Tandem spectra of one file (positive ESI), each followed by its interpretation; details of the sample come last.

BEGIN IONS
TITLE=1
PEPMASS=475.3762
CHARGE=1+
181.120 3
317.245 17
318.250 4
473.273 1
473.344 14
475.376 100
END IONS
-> Likely formula C28H52O4 ([M+Na]+, ion C28H52NaO4+). Confidence 0.96. RT = 6.9 min.
Ranked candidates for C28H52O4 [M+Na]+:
8-nonanoyloxynonadec-9-enoic acid, CCCCCCCCCC=CC(CCCCCCC(=O)O)OC(=O)CCCCCCCC 0.44
CCCCCCCCC(=O)OC1C(C)(CC)C(OC(=O)CCCCCCCC)C1(C)CC 0.06
not listed 0.50
Peak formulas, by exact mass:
181.120 = C9H18NaO2+
317.245 = C19H34NaO2+
475.376 = C28H52NaO4+ precursor

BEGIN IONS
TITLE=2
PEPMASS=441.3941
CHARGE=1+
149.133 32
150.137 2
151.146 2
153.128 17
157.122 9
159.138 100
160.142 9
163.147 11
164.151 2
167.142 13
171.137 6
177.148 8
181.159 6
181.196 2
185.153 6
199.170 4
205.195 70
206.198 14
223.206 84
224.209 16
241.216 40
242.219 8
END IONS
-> Formula C27H52O4, ion [M+H]+. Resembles 3-hydroxy octanoic acid-C19:0 (CCCCCCCCCCCCCCCCCCC(=O)OC(CCCCC)CC(=O)O) but not peak for peak; possibly an isomer. Chain, branch and double-bond positions are not determined. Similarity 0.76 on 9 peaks. RT = 6.9 min.
Peak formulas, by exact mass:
149.133 = C11H17+
153.128 = C10H17O+
159.138 = C9H19O2+
177.148 = C9H21O3+
205.195 = C15H25+
223.206 = C15H27O+
241.216 = C15H29O2+

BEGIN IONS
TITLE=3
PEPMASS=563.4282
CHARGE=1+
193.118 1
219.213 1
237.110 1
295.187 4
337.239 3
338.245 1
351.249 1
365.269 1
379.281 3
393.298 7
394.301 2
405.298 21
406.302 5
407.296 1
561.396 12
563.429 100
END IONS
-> Likely formula C32H60O6 ([M+Na]+, ion C32H60NaO6+). Confidence 0.93. RT = 7.3 min.
Ranked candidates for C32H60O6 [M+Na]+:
CCCCCCCCC(=O)OCC(C)(COC(=O)CCCCCCCC)COC(=O)CCCCCCCC 0.08
CC(C)CCCCCC(=O)OCC(C)(COC(=O)CCCCCC(C)C)COC(=O)CCCCCC(C)C 0.04
not listed 0.88
Peak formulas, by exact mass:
295.187 = C15H28NaO4+
379.281 = C21H40NaO4+
393.298 = C22H42NaO4+
405.298 = C23H42NaO4+
563.429 = C32H60NaO6+ precursor

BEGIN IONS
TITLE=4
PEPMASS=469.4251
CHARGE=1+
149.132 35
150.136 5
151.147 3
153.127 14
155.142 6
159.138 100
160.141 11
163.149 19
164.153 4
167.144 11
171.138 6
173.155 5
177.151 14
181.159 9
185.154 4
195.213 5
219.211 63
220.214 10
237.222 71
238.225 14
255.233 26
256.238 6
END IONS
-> Likely formula C29H56O4 ([M+H]+, ion C29H57O4+). Confidence 1.00. RT = 7.4 min.
Ranked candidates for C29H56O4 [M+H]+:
9-nonanoyloxyicosanoic acid, CCCCCCCCCCCC(CCCCCCCC(=O)O)OC(=O)CCCCCCCC 0.05
CCCCCCCCCCCCCCCCCC(CC(=O)O)OC(=O)CCCCCCCC (in silico) 0.05
CCCCCCCCCCCCCCCCCCC(OC(=O)CCCCCCCC)C(=O)O (in silico) 0.04
not listed 0.86
Peak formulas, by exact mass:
149.132 = C11H17+
153.127 = C10H17O+
159.138 = C9H19O2+
163.149 = C12H19+
171.138 = C10H19O2+
181.159 = C12H21O+
219.211 = C16H27+
237.222 = C16H29O+
255.233 = C16H31O2+

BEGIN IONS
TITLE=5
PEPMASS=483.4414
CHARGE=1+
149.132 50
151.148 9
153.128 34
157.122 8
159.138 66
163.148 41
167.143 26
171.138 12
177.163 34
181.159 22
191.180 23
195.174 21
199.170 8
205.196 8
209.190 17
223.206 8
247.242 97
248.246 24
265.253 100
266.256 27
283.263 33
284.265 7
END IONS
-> Likely formula C30H58O4 ([M+H]+, ion C30H59O4+). Class: Fatty Acyls. Confidence 1.00. RT = 7.6 min.
Peak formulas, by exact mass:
149.132 = C11H17+
151.148 = C11H19+
153.128 = C10H17O+
157.122 = C9H17O2+
159.138 = C9H19O2+
163.148 = C12H19+
167.143 = C11H19O+
171.138 = C10H19O2+
177.163 = C13H21+
181.159 = C12H21O+
191.180 = C14H23+
195.174 = C13H23O+
199.170 = C12H23O2+
205.196 = C15H25+
209.190 = C14H25O+
223.206 = C15H27O+
247.242 = C18H31+
265.253 = C18H33O+
283.263 = C18H35O2+

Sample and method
Instrument: maXis
Study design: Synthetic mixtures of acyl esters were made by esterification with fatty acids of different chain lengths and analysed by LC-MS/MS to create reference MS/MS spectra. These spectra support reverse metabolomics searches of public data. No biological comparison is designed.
Material: synthetic acyl ester mixture with fatty acid C9:0
Method: LC-MS/MS, maXis Q-ToF, positive mode
Run type: standard
Dataset: Synthetic mixtures of acyl esters
